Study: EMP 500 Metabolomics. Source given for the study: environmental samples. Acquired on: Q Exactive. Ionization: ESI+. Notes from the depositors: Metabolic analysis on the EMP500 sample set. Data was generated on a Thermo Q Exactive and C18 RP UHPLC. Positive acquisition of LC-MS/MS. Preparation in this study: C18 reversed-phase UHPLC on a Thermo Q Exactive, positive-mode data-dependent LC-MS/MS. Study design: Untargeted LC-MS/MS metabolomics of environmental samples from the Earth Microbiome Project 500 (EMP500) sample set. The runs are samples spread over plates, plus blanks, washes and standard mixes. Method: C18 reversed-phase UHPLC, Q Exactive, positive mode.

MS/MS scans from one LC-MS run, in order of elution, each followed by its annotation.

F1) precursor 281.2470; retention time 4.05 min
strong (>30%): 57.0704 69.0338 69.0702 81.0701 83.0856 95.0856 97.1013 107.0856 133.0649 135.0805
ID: Ion formula C18H33O2+; adduct and structure open.
Assigned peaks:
- 57.0704 C4H9+
- 69.0338 C4H5O+
- 69.0702 C5H9+
- 81.0701 C6H9+
- 83.0856 C6H11+
- 95.0856 C7H11+
- 97.1013 C7H13+
- 107.0856 C8H11+
- 135.0805 C9H11O+

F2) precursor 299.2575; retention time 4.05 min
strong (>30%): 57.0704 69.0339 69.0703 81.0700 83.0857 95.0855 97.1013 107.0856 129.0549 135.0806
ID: Ion formula C18H35O3+; adduct and structure open. Class: Fatty Acyls.
Assigned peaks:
- 57.0704 C4H9+
- 69.0339 C4H5O+
- 69.0703 C5H9+
- 81.0700 C6H9+
- 83.0857 C6H11+
- 95.0855 C7H11+
- 97.1013 C7H13+
- 107.0856 C8H11+
- 129.0549 C6H9O3+
- 135.0806 C9H11O+
Candidates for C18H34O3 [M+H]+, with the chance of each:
- FA 18:1+1O, CCCCCCCCC1OC1CCCCCCCC(=O)O 18%
- 10-Oxooctadecanoic acid, CCCCCCCCC(=O)CCCCCCCCC(=O)O 11%
- not listed 71%

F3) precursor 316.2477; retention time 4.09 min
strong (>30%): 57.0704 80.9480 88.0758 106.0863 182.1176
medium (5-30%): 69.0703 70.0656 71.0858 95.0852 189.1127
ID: Ion formula C17H34NO4+; adduct and structure open.
Assigned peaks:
- 57.0704 C4H9+
- 69.0703 C5H9+
- 71.0858 C5H11+
- 95.0852 C7H11+
- 189.1127 C9H17O4+

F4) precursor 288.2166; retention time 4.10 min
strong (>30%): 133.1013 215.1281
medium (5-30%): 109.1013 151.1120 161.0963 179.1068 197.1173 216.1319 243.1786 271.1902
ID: C15H30NO4+; most likely C15H26O4 as [M+NH4]+. No structure assigned.
Assigned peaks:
- 109.1013 C8H13+
- 133.1013 C10H13+
- 151.1120 C10H15O+
- 215.1281 C11H19O4+ (loss of C4H11N)
- 271.1902 C15H27O4+ (loss of NH3)

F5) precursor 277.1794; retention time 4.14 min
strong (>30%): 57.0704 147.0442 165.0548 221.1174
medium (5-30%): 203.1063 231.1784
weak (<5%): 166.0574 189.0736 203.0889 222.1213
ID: Ion formula C17H25O3+; adduct and structure open.
Assigned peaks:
- 57.0704 C4H9+
- 147.0442 C9H7O2+
- 165.0548 C9H9O3+
- 203.1063 C13H15O2+ (loss of C4H10O)
- 221.1174 C13H17O3+ (loss of C4H8)
